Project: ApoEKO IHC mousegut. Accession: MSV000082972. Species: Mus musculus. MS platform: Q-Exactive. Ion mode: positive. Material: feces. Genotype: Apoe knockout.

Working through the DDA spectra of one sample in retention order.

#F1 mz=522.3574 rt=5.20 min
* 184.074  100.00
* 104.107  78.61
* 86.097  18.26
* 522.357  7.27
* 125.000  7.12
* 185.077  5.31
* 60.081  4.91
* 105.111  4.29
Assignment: LPC 18:1, C26H52NO7P, [M+H]+; lysophosphatidylcholine by its class-specific fragments.
Peak assignments: 60.081 C3H10N+; 86.097 C5H12N+; 104.107 C5H14NO+; 125.000 C2H6O4P+; 184.074 C5H15NO4P+; 522.357 C26H53NO7P+ precursor

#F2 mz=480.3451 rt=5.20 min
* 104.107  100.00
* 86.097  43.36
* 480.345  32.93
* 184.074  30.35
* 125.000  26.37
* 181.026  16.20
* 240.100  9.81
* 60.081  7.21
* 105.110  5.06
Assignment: The ion is C24H51NO6P+. Likely class: Glycerophospholipids.
Peak assignments: 60.081 C3H10N+; 86.097 C5H12N+; 104.107 C5H14NO+; 125.000 C2H6O4P+; 181.026 C5H10O5P+; 184.074 C5H15NO4P+; 240.100 C8H19NO5P+; 480.345 C24H51NO6P+ precursor

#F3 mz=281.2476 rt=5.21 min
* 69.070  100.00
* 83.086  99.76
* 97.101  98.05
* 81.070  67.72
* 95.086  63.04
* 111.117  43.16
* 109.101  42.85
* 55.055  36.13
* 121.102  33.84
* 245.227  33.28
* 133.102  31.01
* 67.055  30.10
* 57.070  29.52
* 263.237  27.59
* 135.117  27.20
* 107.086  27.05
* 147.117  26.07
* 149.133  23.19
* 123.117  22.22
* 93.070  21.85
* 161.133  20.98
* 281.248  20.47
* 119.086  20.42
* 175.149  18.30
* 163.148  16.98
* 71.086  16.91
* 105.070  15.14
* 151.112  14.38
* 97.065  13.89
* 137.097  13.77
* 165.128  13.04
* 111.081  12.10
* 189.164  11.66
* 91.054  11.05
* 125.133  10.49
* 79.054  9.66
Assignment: The ion is C18H33O2+. Likely class: Fatty Acyls.
Peak assignments: 55.055 C4H7+; 57.070 C4H9+; 67.055 C5H7+; 69.070 C5H9+; 71.086 C5H11+; 79.054 C6H7+; 81.070 C6H9+; 83.086 C6H11+; 91.054 C7H7+; 93.070 C7H9+; 95.086 C7H11+; 97.065 C6H9O+; 97.101 C7H13+; 105.070 C8H9+; 107.086 C8H11+; 109.101 C8H13+; 111.081 C7H11O+; 111.117 C8H15+; 119.086 C9H11+; 121.102 C9H13+; 123.117 C9H15+; 125.133 C9H17+; 133.102 C10H13+; 135.117 C10H15+; 137.097 C9H13O+; 147.117 C11H15+; 149.133 C11H17+; 151.112 C10H15O+; 163.148 C12H19+; 165.128 C11H17O+; 245.227 C18H29+ loss of 2 H2O; 263.237 C18H31O+ loss of H2O; 281.248 C18H33O2+ precursor

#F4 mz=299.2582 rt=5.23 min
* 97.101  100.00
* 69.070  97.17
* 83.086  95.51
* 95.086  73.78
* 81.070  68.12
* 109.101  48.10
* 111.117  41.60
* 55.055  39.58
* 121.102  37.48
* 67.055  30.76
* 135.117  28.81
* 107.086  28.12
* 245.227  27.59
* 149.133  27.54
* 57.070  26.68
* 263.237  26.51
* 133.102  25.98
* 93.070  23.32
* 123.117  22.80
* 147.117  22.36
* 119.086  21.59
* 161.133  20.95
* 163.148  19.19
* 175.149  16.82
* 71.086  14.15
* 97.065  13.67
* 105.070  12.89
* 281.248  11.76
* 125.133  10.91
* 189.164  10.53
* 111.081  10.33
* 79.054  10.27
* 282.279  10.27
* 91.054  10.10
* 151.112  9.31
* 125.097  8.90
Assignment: The ion is C18H35O3+.
Peak assignments: 55.055 C4H7+; 57.070 C4H9+; 67.055 C5H7+; 69.070 C5H9+; 71.086 C5H11+; 79.054 C6H7+; 81.070 C6H9+; 83.086 C6H11+; 91.054 C7H7+; 93.070 C7H9+; 95.086 C7H11+; 97.065 C6H9O+; 97.101 C7H13+; 105.070 C8H9+; 107.086 C8H11+; 109.101 C8H13+; 111.081 C7H11O+; 111.117 C8H15+; 119.086 C9H11+; 121.102 C9H13+; 123.117 C9H15+; 125.097 C8H13O+; 125.133 C9H17+; 133.102 C10H13+; 135.117 C10H15+; 147.117 C11H15+; 149.133 C11H17+; 151.112 C10H15O+; 161.133 C12H17+; 163.148 C12H19+; 245.227 C18H29+ loss of 3 H2O; 263.237 C18H31O+ loss of 2 H2O; 281.248 C18H33O2+ loss of H2O

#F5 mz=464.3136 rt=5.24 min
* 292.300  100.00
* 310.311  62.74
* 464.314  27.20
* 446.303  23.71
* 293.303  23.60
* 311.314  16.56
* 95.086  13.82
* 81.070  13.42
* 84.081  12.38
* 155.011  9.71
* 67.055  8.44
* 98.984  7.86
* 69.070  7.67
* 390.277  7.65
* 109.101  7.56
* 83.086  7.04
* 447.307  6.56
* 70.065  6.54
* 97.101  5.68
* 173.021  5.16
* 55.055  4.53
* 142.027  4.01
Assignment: Ion C23H47NO6P+, likely [M+H]+ of C23H46NO6P; structure open. Likely class: Glycerophospholipids.
Peak assignments: 55.055 C4H7+; 67.055 C5H7+; 69.070 C5H9+; 70.065 C4H8N+; 81.070 C6H9+; 83.086 C6H11+; 84.081 C5H10N+; 95.086 C7H11+; 97.101 C7H13+; 98.984 H4O4P+; 109.101 C8H13+; 142.027 C2H9NO4P+; 155.011 C3H8O5P+; 173.021 C3H10O6P+; 292.300 C20H38N+; 310.311 C20H40NO+; 390.277 C20H41NO4P+ loss of C3H6O2; 446.303 C23H45NO5P+ loss of H2O; 464.314 C23H47NO6P+ precursor
Candidates for C23H46NO6P [M+H]+, with the chance of each: CCCCCC=CCC=CCCCCCCCCNCCOP(=O)(O)OCC(O)CO (in silico) (0.13); none of these (0.87)

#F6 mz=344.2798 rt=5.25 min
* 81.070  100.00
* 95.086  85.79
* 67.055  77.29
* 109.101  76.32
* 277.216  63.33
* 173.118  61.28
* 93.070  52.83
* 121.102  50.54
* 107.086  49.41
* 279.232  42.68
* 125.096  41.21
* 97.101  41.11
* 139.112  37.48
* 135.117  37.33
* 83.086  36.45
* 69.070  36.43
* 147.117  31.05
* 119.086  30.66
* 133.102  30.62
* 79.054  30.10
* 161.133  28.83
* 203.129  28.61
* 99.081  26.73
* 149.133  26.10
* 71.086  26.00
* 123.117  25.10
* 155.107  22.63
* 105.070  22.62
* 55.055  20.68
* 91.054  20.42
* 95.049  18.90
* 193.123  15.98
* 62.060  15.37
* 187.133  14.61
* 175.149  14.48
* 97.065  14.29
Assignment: The ion is C19H38NO4+. Likely class: Fatty Acyls.
Peak assignments: 55.055 C4H7+; 67.055 C5H7+; 69.070 C5H9+; 71.086 C5H11+; 79.054 C6H7+; 81.070 C6H9+; 83.086 C6H11+; 91.054 C7H7+; 93.070 C7H9+; 95.049 C6H7O+; 95.086 C7H11+; 97.065 C6H9O+; 97.101 C7H13+; 99.081 C6H11O+; 105.070 C8H9+; 107.086 C8H11+; 109.101 C8H13+; 119.086 C9H11+; 121.102 C9H13+; 123.117 C9H15+; 125.096 C8H13O+; 133.102 C10H13+; 135.117 C10H15+; 139.112 C9H15O+; 147.117 C11H15+; 149.133 C11H17+; 155.107 C9H15O2+; 161.133 C12H17+; 173.118 C9H17O3+; 175.149 C13H19+; 187.133 C10H19O3+; 203.129 C10H19O4+; 277.216 C18H29O2+ loss of CH9NO2; 279.232 C18H31O2+ loss of CH7NO2

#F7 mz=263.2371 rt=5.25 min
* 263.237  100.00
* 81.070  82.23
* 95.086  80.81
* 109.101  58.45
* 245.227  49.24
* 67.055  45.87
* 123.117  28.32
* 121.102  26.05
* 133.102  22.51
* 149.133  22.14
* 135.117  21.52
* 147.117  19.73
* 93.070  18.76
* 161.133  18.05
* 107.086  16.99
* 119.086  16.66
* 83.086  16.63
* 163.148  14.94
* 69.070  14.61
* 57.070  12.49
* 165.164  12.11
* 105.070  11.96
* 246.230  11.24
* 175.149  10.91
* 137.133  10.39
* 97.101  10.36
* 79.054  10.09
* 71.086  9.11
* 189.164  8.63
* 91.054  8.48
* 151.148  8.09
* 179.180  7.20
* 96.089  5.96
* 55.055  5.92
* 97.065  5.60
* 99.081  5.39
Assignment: The ion is C18H31O+. Likely class: Fatty Acyls. Co-elutes with F3, which gives this ion as a fragment: possibly formed in the source.
Peak assignments: 55.055 C4H7+; 57.070 C4H9+; 67.055 C5H7+; 69.070 C5H9+; 71.086 C5H11+; 79.054 C6H7+; 81.070 C6H9+; 83.086 C6H11+; 91.054 C7H7+; 93.070 C7H9+; 95.086 C7H11+; 97.065 C6H9O+; 97.101 C7H13+; 99.081 C6H11O+; 105.070 C8H9+; 107.086 C8H11+; 109.101 C8H13+; 119.086 C9H11+; 121.102 C9H13+; 123.117 C9H15+; 133.102 C10H13+; 135.117 C10H15+; 137.133 C10H17+; 147.117 C11H15+; 149.133 C11H17+; 151.148 C11H19+; 161.133 C12H17+; 163.148 C12H19+; 165.164 C12H21+ loss of C6H10O; 175.149 C13H19+ loss of C5H12O; 179.180 C13H23+ loss of C5H8O; 189.164 C14H21+ loss of C4H10O; 245.227 C18H29+ loss of H2O; 263.237 C18H31O+ precursor

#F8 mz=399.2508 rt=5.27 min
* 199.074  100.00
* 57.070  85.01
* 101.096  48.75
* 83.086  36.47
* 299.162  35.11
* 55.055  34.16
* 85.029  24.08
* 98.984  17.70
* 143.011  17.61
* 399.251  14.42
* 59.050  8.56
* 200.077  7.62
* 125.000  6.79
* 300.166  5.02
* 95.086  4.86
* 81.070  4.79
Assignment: Best structure, with high confidence: Tri(butoxyethyl)phosphate, CCCCOCCOP(=O)(OCCOCCCC)OCCOCCCC (C18H39O7P, [M+H]+). Likely class: Organic phosphoric acids and derivatives.
Peak assignments: 55.055 C4H7+; 57.070 C4H9+ (piece *CCCC); 59.050 C3H7O+; 81.070 C6H9+; 83.086 C6H11+; 85.029 C4H5O2+; 95.086 C7H11+; 98.984 H4O4P+; 101.096 C6H13O+ (piece *CCOCCCC); 125.000 C2H6O4P+; 143.011 C2H8O5P+; 199.074 C6H16O5P+; 299.162 C12H28O6P+ (piece *OP(=O)(OCCOCCCC)OCCOCCCC); 399.251 C18H40O7P+ precursor
Candidates for C18H39O7P [M+H]+, with the chance of each: Tri(butoxyethyl)phosphate, CCCCOCCOP(=O)(OCCOCCCC)OCCOCCCC (0.95); none of these (0.05)

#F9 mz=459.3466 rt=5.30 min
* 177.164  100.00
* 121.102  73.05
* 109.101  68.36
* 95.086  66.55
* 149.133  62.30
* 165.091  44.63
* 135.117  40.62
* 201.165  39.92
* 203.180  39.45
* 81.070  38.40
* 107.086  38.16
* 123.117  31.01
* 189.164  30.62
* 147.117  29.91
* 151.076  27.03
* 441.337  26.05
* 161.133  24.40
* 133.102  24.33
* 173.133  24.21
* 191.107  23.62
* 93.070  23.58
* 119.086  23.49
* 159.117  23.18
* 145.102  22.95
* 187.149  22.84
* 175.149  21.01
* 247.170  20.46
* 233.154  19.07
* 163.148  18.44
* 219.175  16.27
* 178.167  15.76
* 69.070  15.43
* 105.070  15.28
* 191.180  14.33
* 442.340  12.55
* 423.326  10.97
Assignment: Ion C29H47O4+, likely [M+H]+ of C29H46O4; structure open. Likely class: Prenol lipids.
Peak assignments: 69.070 C5H9+; 81.070 C6H9+; 93.070 C7H9+; 95.086 C7H11+; 105.070 C8H9+; 107.086 C8H11+; 109.101 C8H13+; 119.086 C9H11+; 121.102 C9H13+; 123.117 C9H15+; 133.102 C10H13+; 135.117 C10H15+; 145.102 C11H13+; 147.117 C11H15+; 149.133 C11H17+; 151.076 C9H11O2+; 159.117 C12H15+; 161.133 C12H17+; 163.148 C12H19+; 165.091 C10H13O2+; 173.133 C13H17+; 175.149 C13H19+; 177.164 C13H21+; 187.149 C14H19+; 189.164 C14H21+; 191.107 C12H15O2+; 191.180 C14H23+; 201.165 C15H21+; 203.180 C15H23+; 219.175 C15H23O+; 233.154 C15H21O2+; 247.170 C16H23O2+; 423.326 C29H43O2+ loss of 2 H2O; 441.337 C29H45O3+ loss of H2O

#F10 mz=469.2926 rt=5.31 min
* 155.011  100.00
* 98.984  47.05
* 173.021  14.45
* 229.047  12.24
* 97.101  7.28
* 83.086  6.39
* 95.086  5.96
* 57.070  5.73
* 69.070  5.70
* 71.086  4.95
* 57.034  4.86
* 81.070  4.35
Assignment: Lipid LPG O-16:1 (C22H45O8P, [M+H]+); chains and positions are not fixed.
Peak assignments: 57.034 C3H5O+; 57.070 C4H9+; 69.070 C5H9+; 71.086 C5H11+; 81.070 C6H9+; 83.086 C6H11+; 95.086 C7H11+; 97.101 C7H13+; 98.984 H4O4P+; 155.011 C3H8O5P+; 173.021 C3H10O6P+; 229.047 C6H14O7P+

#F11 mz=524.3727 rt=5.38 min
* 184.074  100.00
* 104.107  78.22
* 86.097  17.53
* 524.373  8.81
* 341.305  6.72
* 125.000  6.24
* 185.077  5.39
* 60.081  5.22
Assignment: [M+H]+ of LPC 18:0, C26H54NO7P (rule-based lipid annotation). Branching and the place of the chain on the backbone are not determined.
Peak assignments: 60.081 C3H10N+; 86.097 C5H12N+; 104.107 C5H14NO+; 125.000 C2H6O4P+; 184.074 C5H15NO4P+; 341.305 C21H41O3+; 524.373 C26H55NO7P+ precursor

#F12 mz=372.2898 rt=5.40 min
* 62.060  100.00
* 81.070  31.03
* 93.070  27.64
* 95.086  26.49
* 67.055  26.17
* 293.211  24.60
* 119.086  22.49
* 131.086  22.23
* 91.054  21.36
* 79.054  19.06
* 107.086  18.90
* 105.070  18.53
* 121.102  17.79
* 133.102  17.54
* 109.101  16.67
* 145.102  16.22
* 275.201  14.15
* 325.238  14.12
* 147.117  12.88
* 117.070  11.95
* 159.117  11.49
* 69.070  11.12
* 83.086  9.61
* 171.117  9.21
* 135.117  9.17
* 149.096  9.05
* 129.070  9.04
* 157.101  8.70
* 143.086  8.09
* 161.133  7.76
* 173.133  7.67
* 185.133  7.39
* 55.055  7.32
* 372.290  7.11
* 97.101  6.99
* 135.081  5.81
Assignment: Fragments are those of a N-acylethanolamine. Mass fits NAE 22:6, C24H37NO2, as [M+H]+. Double-bond position and branching are not determined.
Peak assignments: 55.055 C4H7+; 62.060 C2H8NO+; 67.055 C5H7+; 69.070 C5H9+; 79.054 C6H7+; 81.070 C6H9+; 83.086 C6H11+; 91.054 C7H7+; 93.070 C7H9+; 95.086 C7H11+; 97.101 C7H13+; 105.070 C8H9+; 107.086 C8H11+; 109.101 C8H13+; 117.070 C9H9+; 119.086 C9H11+; 121.102 C9H13+; 129.070 C10H9+; 131.086 C10H11+; 133.102 C10H13+; 135.081 C9H11O+; 135.117 C10H15+; 143.086 C11H11+; 145.102 C11H13+; 147.117 C11H15+; 149.096 C10H13O+; 157.101 C12H13+; 159.117 C12H15+; 161.133 C12H17+; 171.117 C13H15+; 173.133 C13H17+; 185.133 C14H17+; 275.201 C18H27O2+ loss of C6H11N; 372.290 C24H38NO2+ precursor

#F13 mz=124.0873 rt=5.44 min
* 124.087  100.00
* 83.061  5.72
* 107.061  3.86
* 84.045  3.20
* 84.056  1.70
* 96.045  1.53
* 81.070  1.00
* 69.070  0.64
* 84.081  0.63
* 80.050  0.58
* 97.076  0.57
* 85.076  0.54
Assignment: The ion is C6H10N3+. Likely class: Diazines.
Peak assignments: 69.070 C5H9+ loss of CHN3; 80.050 C5H6N+ loss of CH4N2; 83.061 C4H7N2+ loss of C2H3N; 84.056 C3H6N3+ loss of C3H4; 84.081 C5H10N+ loss of CN2; 85.076 C4H9N2+ loss of C2HN; 97.076 C5H9N2+ loss of HCN; 107.061 C6H7N2+ loss of NH3; 124.087 C6H10N3+ precursor

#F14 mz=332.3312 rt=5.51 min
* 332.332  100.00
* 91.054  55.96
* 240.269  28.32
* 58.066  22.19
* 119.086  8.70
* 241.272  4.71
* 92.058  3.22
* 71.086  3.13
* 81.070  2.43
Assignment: Benzyl-dimethyl-tetradecylammonium, CCCCCCCCCCCCCC[N+](C)(C)Cc1ccccc1 or a close isomer (C23H42N, [M]+). Likely class: Benzene and substituted derivatives.
Peak assignments: 58.066 C3H8N+; 71.086 C5H11+; 81.070 C6H9+; 91.054 C7H7+; 119.086 C9H11+; 240.269 C16H34N+ loss of C7H8; 332.332 C23H42N+ precursor
Candidates for C23H42N [M]+, with the chance of each: Benzyl-dimethyl-tetradecylammonium, CCCCCCCCCCCCCC[N+](C)(C)Cc1ccccc1 (0.93); none of these (0.07)

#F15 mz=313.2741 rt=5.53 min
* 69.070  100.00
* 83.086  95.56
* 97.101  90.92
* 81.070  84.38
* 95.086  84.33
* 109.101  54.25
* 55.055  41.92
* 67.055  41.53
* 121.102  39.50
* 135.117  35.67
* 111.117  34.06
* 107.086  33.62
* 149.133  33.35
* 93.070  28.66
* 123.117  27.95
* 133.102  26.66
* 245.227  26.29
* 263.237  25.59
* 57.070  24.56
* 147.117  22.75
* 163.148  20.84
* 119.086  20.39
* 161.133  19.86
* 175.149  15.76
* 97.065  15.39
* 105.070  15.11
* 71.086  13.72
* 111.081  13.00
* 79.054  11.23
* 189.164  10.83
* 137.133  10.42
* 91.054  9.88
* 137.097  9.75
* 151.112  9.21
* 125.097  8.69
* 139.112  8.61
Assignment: The ion is C19H37O3+. Likely class: Fatty Acyls.
Peak assignments: 55.055 C4H7+; 57.070 C4H9+; 67.055 C5H7+; 69.070 C5H9+; 71.086 C5H11+; 79.054 C6H7+; 81.070 C6H9+; 83.086 C6H11+; 91.054 C7H7+; 93.070 C7H9+; 95.086 C7H11+; 97.065 C6H9O+; 97.101 C7H13+; 105.070 C8H9+; 107.086 C8H11+; 109.101 C8H13+; 111.081 C7H11O+; 111.117 C8H15+; 119.086 C9H11+; 121.102 C9H13+; 123.117 C9H15+; 125.097 C8H13O+; 133.102 C10H13+; 135.117 C10H15+; 137.097 C9H13O+; 137.133 C10H17+; 139.112 C9H15O+; 147.117 C11H15+; 149.133 C11H17+; 151.112 C10H15O+; 161.133 C12H17+; 163.148 C12H19+; 245.227 C18H29+ loss of CH8O3; 263.237 C18H31O+ loss of CH6O2

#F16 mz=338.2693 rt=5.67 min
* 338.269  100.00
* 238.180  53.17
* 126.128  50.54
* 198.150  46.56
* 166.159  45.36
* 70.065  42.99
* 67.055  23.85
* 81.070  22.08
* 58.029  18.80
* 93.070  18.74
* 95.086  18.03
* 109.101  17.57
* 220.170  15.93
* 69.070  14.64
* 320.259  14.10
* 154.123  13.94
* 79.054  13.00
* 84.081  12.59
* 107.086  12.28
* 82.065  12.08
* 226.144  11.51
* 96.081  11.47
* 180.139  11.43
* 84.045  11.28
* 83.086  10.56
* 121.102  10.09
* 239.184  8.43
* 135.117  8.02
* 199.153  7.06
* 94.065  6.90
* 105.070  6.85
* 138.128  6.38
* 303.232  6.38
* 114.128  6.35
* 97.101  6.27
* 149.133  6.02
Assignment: The ion is C20H36NO3+.
Peak assignments: 58.029 C2H4NO+; 67.055 C5H7+; 69.070 C5H9+; 70.065 C4H8N+; 79.054 C6H7+; 81.070 C6H9+; 82.065 C5H8N+; 83.086 C6H11+; 84.045 C4H6NO+; 84.081 C5H10N+; 93.070 C7H9+; 94.065 C6H8N+; 95.086 C7H11+; 96.081 C6H10N+; 97.101 C7H13+; 105.070 C8H9+; 107.086 C8H11+; 109.101 C8H13+; 114.128 C7H16N+; 121.102 C9H13+; 126.128 C8H16N+; 135.117 C10H15+; 138.128 C9H16N+; 149.133 C11H17+; 154.123 C9H16NO+; 166.159 C11H20N+; 180.139 C11H18NO+; 198.150 C11H20NO2+; 220.170 C14H22NO+; 226.144 C12H20NO3+; 238.180 C14H24NO2+; 303.232 C20H31O2+ loss of H2O + NH3; 320.259 C20H34NO2+ loss of H2O; 338.269 C20H36NO3+ precursor

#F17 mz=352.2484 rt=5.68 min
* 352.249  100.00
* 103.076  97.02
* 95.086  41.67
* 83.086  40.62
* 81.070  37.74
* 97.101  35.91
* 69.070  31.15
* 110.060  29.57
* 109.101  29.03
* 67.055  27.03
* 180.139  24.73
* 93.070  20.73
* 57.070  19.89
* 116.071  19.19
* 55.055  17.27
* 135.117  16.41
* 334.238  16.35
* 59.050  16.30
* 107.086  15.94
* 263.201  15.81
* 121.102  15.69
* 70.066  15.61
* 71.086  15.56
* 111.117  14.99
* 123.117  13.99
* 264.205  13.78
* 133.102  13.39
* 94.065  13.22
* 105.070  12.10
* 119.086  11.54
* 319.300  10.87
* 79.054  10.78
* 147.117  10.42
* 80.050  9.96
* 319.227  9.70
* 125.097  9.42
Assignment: The ion is C20H34NO4+.
Peak assignments: 55.055 C4H7+; 57.070 C4H9+; 59.050 C3H7O+; 67.055 C5H7+; 69.070 C5H9+; 70.066 C4H8N+; 71.086 C5H11+; 79.054 C6H7+; 80.050 C5H6N+; 81.070 C6H9+; 83.086 C6H11+; 93.070 C7H9+; 94.065 C6H8N+; 95.086 C7H11+; 97.101 C7H13+; 103.076 C5H11O2+; 105.070 C8H9+; 107.086 C8H11+; 109.101 C8H13+; 110.060 C6H8NO+; 111.117 C8H15+; 116.071 C5H10NO2+; 119.086 C9H11+; 121.102 C9H13+; 123.117 C9H15+; 125.097 C8H13O+; 133.102 C10H13+; 135.117 C10H15+; 147.117 C11H15+; 180.139 C11H18NO+; 263.201 C17H27O2+ loss of C3H7NO2; 334.238 C20H32NO3+ loss of H2O; 352.249 C20H34NO4+ precursor

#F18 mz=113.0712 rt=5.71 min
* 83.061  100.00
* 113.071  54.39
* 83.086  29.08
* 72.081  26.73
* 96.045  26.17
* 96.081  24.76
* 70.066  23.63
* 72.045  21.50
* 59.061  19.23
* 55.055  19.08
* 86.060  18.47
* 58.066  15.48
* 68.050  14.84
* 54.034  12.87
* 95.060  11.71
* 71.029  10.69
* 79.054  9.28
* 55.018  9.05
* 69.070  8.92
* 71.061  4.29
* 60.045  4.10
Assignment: The ion is C5H9N2O+.
Peak assignments: 54.034 C3H4N+ loss of C2H5NO; 55.018 C3H3O+ loss of C2H6N2; 55.055 C4H7+ loss of CH2N2O; 58.066 C3H8N+ loss of C2HNO; 59.061 C2H7N2+ loss of C3H2O; 60.045 C2H6NO+ loss of C3H3N; 68.050 C4H6N+ loss of CH3NO; 70.066 C4H8N+ loss of HNCO; 71.061 C3H7N2+ loss of C2H2O; 72.045 C3H6NO+ loss of C2H3N; 83.061 C4H7N2+ loss of CH2O; 86.060 C4H8NO+ loss of HCN; 95.060 C5H7N2+ loss of H2O; 96.045 C5H6NO+ loss of NH3; 113.071 C5H9N2O+ precursor
